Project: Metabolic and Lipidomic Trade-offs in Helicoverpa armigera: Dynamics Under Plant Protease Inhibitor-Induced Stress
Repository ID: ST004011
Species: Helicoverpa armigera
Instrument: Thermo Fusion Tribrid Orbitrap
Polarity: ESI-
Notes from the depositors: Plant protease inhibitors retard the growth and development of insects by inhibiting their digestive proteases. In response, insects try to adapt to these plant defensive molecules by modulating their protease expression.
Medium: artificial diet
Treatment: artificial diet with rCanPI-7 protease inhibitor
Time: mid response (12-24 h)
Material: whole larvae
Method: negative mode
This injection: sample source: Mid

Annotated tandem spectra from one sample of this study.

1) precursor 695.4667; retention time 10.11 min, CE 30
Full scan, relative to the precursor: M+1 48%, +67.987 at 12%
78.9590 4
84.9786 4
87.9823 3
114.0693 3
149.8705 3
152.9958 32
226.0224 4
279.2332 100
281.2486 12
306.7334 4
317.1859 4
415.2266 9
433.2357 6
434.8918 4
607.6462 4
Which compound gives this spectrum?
PA 18:2_18:2, C39H69O8P, [M-H]-; phosphatidic acid by its class-specific fragments.
Peak formulas, by exact mass: m/z 433.2357 C21H38O7P-; m/z 415.2266 C21H36O6P-; m/z 281.2486 C18H33O2-; m/z 279.2332 C18H31O2-; m/z 152.9958 C3H6O5P-; m/z 78.9590 O3P-

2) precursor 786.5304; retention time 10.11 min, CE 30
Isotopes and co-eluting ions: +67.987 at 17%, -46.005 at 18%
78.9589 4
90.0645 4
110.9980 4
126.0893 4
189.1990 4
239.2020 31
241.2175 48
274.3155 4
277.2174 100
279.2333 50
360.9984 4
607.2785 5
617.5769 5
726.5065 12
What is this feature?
PC 33:3, C41H76NO8P, [M+HCOO]-; phosphatidylcholine by its class-specific fragments.
Peak formulas, by exact mass: m/z 726.5065 C40H73NO8P- loss of C2H4O2; m/z 279.2333 C18H31O2-; m/z 277.2174 C18H29O2-; m/z 241.2175 C15H29O2-; m/z 239.2020 C15H27O2-

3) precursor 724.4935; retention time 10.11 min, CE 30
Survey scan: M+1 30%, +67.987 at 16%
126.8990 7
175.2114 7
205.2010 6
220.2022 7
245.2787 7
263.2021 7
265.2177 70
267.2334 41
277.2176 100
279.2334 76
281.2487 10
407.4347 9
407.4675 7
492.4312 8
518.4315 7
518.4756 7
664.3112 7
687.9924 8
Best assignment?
C40H71NO8P-; most likely C40H72NO8P as [M-H]-. No structure assigned. Class: Glycerophospholipids.
Peak formulas, by exact mass: m/z 518.4756 C37H60N-; m/z 281.2487 C18H33O2-; m/z 279.2334 C18H31O2-; m/z 277.2176 C18H29O2-; m/z 267.2334 C17H31O2-; m/z 265.2177 C17H29O2-; m/z 263.2021 C17H27O2-

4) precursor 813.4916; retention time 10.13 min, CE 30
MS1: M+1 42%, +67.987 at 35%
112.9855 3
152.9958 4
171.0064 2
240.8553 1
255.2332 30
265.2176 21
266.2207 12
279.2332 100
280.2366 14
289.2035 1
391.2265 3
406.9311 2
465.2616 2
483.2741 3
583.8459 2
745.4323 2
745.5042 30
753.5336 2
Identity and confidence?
Tentative composition C41H75NaO12P-.
Peak formulas, by exact mass: m/z 745.5042 C40H74O10P- loss of CHNaO2; m/z 279.2332 C18H31O2-; m/z 265.2176 C17H29O2-; m/z 255.2332 C16H31O2-

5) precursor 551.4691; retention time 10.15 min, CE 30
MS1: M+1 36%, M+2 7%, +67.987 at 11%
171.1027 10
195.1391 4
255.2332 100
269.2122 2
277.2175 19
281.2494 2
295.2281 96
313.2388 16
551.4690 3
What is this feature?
Composition C34H63O5-; not identified further.
Peak formulas, by exact mass: m/z 551.4690 C34H63O5- (precursor); m/z 313.2388 C18H33O4-; m/z 295.2281 C18H31O3-; m/z 277.2175 C18H29O2-; m/z 255.2332 C16H31O2-; m/z 171.1027 C9H15O3-

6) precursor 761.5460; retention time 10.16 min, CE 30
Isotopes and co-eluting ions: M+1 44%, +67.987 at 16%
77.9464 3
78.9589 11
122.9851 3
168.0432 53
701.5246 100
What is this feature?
C40H78N2O9P-; most likely C39H77N2O7P as [M+HCOO]-. No structure assigned. Class: Sphingolipids.
Peak formulas, by exact mass: m/z 701.5246 C38H74N2O7P- loss of C2H4O2; m/z 168.0432 C4H11NO4P-; m/z 78.9589 O3P-

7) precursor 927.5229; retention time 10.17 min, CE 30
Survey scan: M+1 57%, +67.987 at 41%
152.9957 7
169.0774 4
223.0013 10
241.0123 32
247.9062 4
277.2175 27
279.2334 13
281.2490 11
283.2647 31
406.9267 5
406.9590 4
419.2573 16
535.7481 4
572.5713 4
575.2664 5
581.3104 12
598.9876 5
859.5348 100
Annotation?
Lipid PI 36:3 (C45H81O13P, [M-H+HCOONa]-); chains and positions are not fixed. This ion alone may not settle the call.
Peak formulas, by exact mass: m/z 581.3104 C27H50O11P-; m/z 406.9267 C9H5NaO15P-; m/z 283.2647 C18H35O2-; m/z 281.2490 C18H33O2-; m/z 279.2334 C18H31O2-; m/z 277.2175 C18H29O2-

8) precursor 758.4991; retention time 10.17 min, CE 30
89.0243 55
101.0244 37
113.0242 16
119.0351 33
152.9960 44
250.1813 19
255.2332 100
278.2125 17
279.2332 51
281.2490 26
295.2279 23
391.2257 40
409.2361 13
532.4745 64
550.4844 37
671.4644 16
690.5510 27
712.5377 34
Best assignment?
Composition C40H73NO10P-; not identified further. Class: Glycerophospholipids.
Peak formulas, by exact mass: m/z 671.4644 C37H68O8P- loss of C3H5NO2; m/z 550.4844 C34H64NO4-; m/z 532.4745 C34H62NO3-; m/z 409.2361 C19H38O7P-; m/z 391.2257 C19H36O6P-; m/z 295.2279 C18H31O3-; m/z 281.2490 C18H33O2-; m/z 279.2332 C18H31O2-; m/z 278.2125 C17H28NO2-; m/z 255.2332 C16H31O2-; m/z 250.1813 C15H24NO2-; m/z 152.9960 C3H6O5P-; m/z 119.0351 C4H7O4-; m/z 113.0242 C5H5O3-; m/z 101.0244 C4H5O3-; m/z 89.0243 C3H5O3-

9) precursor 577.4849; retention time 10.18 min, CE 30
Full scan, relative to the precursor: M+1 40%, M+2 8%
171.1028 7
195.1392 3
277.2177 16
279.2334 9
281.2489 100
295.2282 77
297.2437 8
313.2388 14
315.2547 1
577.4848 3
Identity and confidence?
Composition C36H65O5-; not identified further.
Peak formulas, by exact mass: m/z 577.4848 C36H65O5- (precursor); m/z 313.2388 C18H33O4-; m/z 297.2437 C18H33O3-; m/z 295.2282 C18H31O3-; m/z 281.2489 C18H33O2-; m/z 279.2334 C18H31O2-; m/z 277.2177 C18H29O2-; m/z 171.1028 C9H15O3-

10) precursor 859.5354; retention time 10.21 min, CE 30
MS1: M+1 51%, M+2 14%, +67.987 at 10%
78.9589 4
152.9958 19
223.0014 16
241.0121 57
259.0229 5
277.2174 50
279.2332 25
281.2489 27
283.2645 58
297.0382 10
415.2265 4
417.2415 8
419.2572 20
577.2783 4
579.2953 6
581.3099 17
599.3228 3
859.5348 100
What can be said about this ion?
Lipid: PI 36:3 (C45H81O13P, [M-H]-). Possibly an in-source product of 7.
Peak formulas, by exact mass: m/z 859.5348 C45H80O13P- (precursor); m/z 599.3228 C27H52O12P-; m/z 581.3099 C27H50O11P-; m/z 579.2953 C27H48O11P-; m/z 577.2783 C27H46O11P-; m/z 419.2572 C21H40O6P-; m/z 417.2415 C21H38O6P-; m/z 297.0382 C9H14O9P-; m/z 283.2645 C18H35O2-; m/z 281.2489 C18H33O2-; m/z 279.2332 C18H31O2-; m/z 277.2174 C18H29O2-; m/z 259.0229 C6H12O9P-; m/z 241.0121 C6H10O8P-; m/z 223.0014 C6H8O7P-; m/z 152.9958 C3H6O5P-; m/z 78.9589 O3P-

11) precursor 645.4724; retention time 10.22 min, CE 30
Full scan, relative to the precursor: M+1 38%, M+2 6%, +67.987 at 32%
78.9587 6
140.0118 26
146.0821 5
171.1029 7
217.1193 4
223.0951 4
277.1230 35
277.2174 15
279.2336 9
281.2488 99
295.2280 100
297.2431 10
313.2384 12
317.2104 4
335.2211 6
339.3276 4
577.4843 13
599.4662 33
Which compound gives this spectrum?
Composition C37H66NaO7-; not identified further. This ion alone may not settle the call.
Peak formulas, by exact mass: m/z 599.4662 C36H64NaO5- loss of CH2O2; m/z 335.2211 C18H32NaO4-; m/z 317.2104 C18H30NaO3-; m/z 313.2384 C18H33O4-; m/z 297.2431 C18H33O3-; m/z 295.2280 C18H31O3-; m/z 281.2488 C18H33O2-; m/z 279.2336 C18H31O2-; m/z 277.2174 C18H29O2-; m/z 223.0951 C10H16NaO4-; m/z 171.1029 C9H15O3-; m/z 140.0118 C6H4O4-•

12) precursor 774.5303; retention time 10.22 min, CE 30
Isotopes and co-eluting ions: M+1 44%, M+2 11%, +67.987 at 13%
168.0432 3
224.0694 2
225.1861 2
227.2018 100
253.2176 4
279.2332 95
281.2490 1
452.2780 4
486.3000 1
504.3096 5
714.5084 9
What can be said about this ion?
Head-group and chain ions give phosphatidylcholine: PC 14:0_18:2, C40H76NO8P, [M+HCOO]-.
Peak formulas, by exact mass: m/z 714.5084 C39H73NO8P- loss of C2H4O2; m/z 504.3096 C25H47NO7P-; m/z 279.2332 C18H31O2-; m/z 253.2176 C16H29O2-; m/z 227.2018 C14H27O2-

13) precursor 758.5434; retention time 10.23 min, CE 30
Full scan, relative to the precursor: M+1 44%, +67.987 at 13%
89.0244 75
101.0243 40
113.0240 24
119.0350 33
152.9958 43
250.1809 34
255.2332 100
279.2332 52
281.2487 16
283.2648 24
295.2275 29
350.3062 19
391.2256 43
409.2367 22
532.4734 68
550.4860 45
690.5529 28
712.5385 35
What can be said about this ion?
Composition C41H76NO11-; not identified further.
Peak formulas, by exact mass: m/z 712.5385 C40H74NO9- loss of CH2O2; m/z 550.4860 C34H64NO4-; m/z 532.4734 C34H62NO3-; m/z 350.3062 C22H40NO2-; m/z 295.2275 C18H31O3-; m/z 283.2648 C18H35O2-; m/z 281.2487 C18H33O2-; m/z 279.2332 C18H31O2-; m/z 255.2332 C16H31O2-; m/z 250.1809 C15H24NO2-; m/z 119.0350 C4H7O4-; m/z 113.0240 C5H5O3-; m/z 101.0243 C4H5O3-; m/z 89.0244 C3H5O3-

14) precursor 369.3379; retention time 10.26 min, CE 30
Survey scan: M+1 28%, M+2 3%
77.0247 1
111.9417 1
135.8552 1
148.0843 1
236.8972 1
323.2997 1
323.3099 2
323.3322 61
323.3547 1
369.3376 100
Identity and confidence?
Composition C23H45O3-; not identified further.
Peak formulas, by exact mass: m/z 369.3376 C23H45O3- (precursor); m/z 323.3322 C22H43O- loss of CH2O2

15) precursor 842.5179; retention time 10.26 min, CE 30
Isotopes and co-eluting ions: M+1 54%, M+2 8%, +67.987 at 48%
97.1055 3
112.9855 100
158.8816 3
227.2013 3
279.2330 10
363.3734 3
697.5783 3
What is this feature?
Composition C42H78NNaO12P-; not identified further. This ion alone may not settle the call.
Peak formulas, by exact mass: m/z 279.2330 C18H31O2-; m/z 112.9855 C2H2NaO4-

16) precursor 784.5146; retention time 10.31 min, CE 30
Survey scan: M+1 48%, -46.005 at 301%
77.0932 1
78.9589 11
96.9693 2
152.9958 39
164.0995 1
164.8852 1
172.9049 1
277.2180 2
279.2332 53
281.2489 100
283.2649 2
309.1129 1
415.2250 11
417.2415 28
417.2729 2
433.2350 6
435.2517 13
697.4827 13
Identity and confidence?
phosphatidylserine; PS 18:1_18:2; C42H76NO10P; [M-H]-.
Peak formulas, by exact mass: m/z 697.4827 C39H70O8P- loss of C3H5NO2; m/z 435.2517 C21H40O7P-; m/z 433.2350 C21H38O7P-; m/z 417.2415 C21H38O6P-; m/z 415.2250 C21H36O6P-; m/z 281.2489 C18H33O2-; m/z 279.2332 C18H31O2-; m/z 152.9958 C3H6O5P-; m/z 78.9589 O3P-

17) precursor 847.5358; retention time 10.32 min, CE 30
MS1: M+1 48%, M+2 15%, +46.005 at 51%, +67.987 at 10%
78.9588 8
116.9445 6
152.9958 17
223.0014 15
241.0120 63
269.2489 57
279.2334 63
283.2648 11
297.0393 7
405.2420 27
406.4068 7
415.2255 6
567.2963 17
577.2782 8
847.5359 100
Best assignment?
Head-group and chain ions give phosphatidylinositol: PI 17:0_18:2, C44H81O13P, [M-H]-.
Peak formulas, by exact mass: m/z 847.5359 C44H80O13P- (precursor); m/z 577.2782 C27H46O11P-; m/z 567.2963 C26H48O11P-; m/z 415.2255 C21H36O6P-; m/z 405.2420 C20H38O6P-; m/z 297.0393 C9H14O9P-; m/z 283.2648 C18H35O2-; m/z 279.2334 C18H31O2-; m/z 269.2489 C17H33O2-; m/z 241.0120 C6H10O8P-; m/z 223.0014 C6H8O7P-; m/z 152.9958 C3H6O5P-; m/z 78.9588 O3P-

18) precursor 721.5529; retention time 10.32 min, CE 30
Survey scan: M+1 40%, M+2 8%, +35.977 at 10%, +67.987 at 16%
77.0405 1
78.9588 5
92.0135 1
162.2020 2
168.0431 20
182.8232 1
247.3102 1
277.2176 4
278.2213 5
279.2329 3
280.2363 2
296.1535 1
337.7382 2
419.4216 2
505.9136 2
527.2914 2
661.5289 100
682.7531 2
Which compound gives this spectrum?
sphingomyelin; SM 32:0;O2; C37H77N2O6P; [M+HCOO]-.
Peak formulas, by exact mass: m/z 661.5289 C36H74N2O6P- loss of C2H4O2; m/z 277.2176 C18H29O2-; m/z 168.0431 C4H11NO4P-; m/z 78.9588 O3P-

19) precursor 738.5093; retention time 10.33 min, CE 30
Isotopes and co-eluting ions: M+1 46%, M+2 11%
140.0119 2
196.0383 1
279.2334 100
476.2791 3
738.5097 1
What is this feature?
C41H73NO8P-; most likely C41H74NO8P as [M-H]-. No structure assigned.
Peak formulas, by exact mass: m/z 738.5097 C41H73NO8P- (precursor); m/z 279.2334 C18H31O2-

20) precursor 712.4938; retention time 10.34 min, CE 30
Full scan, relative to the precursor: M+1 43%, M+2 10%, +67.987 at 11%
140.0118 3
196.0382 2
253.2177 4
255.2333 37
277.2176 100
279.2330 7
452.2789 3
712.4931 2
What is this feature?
Lipid: PE 16:0_18:3 (C39H72NO8P, [M-H]-).
Peak formulas, by exact mass: m/z 712.4931 C39H71NO8P- (precursor); m/z 279.2330 C18H31O2-; m/z 277.2176 C18H29O2-; m/z 255.2333 C16H31O2-; m/z 253.2177 C16H29O2-

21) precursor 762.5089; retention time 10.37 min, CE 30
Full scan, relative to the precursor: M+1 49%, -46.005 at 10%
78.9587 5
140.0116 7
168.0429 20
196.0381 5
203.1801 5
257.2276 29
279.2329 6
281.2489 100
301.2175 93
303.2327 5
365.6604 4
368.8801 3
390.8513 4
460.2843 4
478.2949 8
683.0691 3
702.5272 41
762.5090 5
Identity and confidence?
PE 18:1_20:5, C43H74NO8P, [M-H]-; phosphatidylethanolamine by its class-specific fragments.
Peak formulas, by exact mass: m/z 762.5090 C43H73NO8P- (precursor); m/z 478.2949 C23H45NO7P-; m/z 303.2327 C20H31O2-; m/z 301.2175 C20H29O2-; m/z 281.2489 C18H33O2-; m/z 279.2329 C18H31O2-; m/z 257.2276 C19H29-; m/z 203.1801 C15H23-; m/z 196.0381 C5H11NO5P-; m/z 168.0429 C4H11NO4P-; m/z 140.0116 C2H7NO4P-; m/z 78.9587 O3P-

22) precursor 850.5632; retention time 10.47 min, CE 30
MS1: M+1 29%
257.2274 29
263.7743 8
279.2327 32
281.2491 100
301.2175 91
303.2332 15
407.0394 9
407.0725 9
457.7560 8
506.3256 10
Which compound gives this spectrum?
C47H81NO10P-; most likely C46H80NO8P as [M+HCOO]-. No structure assigned.
Peak formulas, by exact mass: m/z 506.3256 C25H49NO7P-; m/z 303.2332 C20H31O2-; m/z 301.2175 C20H29O2-; m/z 281.2491 C18H33O2-; m/z 279.2327 C18H31O2-; m/z 257.2274 C19H29-

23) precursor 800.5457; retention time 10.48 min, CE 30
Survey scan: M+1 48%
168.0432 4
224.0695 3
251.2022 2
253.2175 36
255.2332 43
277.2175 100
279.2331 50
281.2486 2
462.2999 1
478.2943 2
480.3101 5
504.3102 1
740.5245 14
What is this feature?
Lipid: PC 34:3 (C42H78NO8P, [M+HCOO]-).
Peak formulas, by exact mass: m/z 740.5245 C41H75NO8P- loss of C2H4O2; m/z 480.3101 C23H47NO7P-; m/z 279.2331 C18H31O2-; m/z 277.2175 C18H29O2-; m/z 255.2332 C16H31O2-; m/z 253.2175 C16H29O2-

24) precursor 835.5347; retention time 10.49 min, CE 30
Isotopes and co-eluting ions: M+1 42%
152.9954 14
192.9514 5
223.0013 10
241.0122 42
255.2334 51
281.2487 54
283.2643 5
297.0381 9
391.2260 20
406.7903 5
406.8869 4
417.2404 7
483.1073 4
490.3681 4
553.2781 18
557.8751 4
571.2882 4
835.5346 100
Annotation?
Level 3: PI 16:0_18:1 | C43H81O13P | [M-H]-.
Peak formulas, by exact mass: m/z 835.5346 C43H80O13P- (precursor); m/z 571.2882 C25H48O12P-; m/z 553.2781 C25H46O11P-; m/z 417.2404 C21H38O6P-; m/z 391.2260 C19H36O6P-; m/z 297.0381 C9H14O9P-; m/z 283.2643 C18H35O2-; m/z 281.2487 C18H33O2-; m/z 255.2334 C16H31O2-; m/z 241.0122 C6H10O8P-; m/z 223.0013 C6H8O7P-; m/z 152.9954 C3H6O5P-

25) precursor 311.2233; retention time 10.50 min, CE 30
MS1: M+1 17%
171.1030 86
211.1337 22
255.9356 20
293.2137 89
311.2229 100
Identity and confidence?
Composition C18H31O4-; not identified further. May be an in-source fragment.
Peak formulas, by exact mass: m/z 311.2229 C18H31O4- (precursor); m/z 293.2137 C18H29O3- loss of H2O; m/z 211.1337 C12H19O3-; m/z 171.1030 C9H15O3-

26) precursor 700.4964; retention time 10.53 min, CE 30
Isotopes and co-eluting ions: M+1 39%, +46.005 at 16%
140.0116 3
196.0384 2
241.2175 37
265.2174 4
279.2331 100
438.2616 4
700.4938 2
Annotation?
PE 15:0_18:2, C38H72NO8P, [M-H]-; phosphatidylethanolamine by its class-specific fragments.
Peak formulas, by exact mass: m/z 700.4938 C38H71NO8P- (precursor); m/z 438.2616 C20H41NO7P-; m/z 279.2331 C18H31O2-; m/z 241.2175 C15H29O2-

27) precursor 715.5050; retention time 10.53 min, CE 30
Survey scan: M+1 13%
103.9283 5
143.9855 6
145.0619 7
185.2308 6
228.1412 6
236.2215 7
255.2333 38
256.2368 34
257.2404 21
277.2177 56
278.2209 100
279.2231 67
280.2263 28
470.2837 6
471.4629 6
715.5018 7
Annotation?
Unknown.

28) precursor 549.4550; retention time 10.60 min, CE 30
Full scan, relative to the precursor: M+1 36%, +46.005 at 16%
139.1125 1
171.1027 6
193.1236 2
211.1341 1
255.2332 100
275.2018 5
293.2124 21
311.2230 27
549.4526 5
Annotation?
Composition C34H61O5-; not identified further.
Peak formulas, by exact mass: m/z 549.4526 C34H61O5- (precursor); m/z 311.2230 C18H31O4-; m/z 293.2124 C18H29O3-; m/z 275.2018 C18H27O2-; m/z 255.2332 C16H31O2-; m/z 171.1027 C9H15O3-

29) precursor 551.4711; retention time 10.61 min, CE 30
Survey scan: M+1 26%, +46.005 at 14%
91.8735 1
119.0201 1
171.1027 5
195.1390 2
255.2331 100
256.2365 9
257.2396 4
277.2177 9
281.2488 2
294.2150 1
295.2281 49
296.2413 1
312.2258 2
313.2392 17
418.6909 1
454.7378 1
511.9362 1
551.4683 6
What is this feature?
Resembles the [M-H]- spectrum of FAHFA with 2 chains, 34:2 in total (m/z 533.4575); the precursor differs by +H2O. Ion formula C34H63O5-. Likely change: water added: a hydrated form, or a less dehydrated ion of the same compound. The scaffold is a hypothesis.
Peak formulas, by exact mass: m/z 551.4683 C34H63O5- (precursor); m/z 313.2392 C18H33O4-; m/z 295.2281 C18H31O3-; m/z 281.2488 C18H33O2-; m/z 277.2177 C18H29O2-; m/z 255.2331 C16H31O2-; m/z 195.1390 C12H19O2-
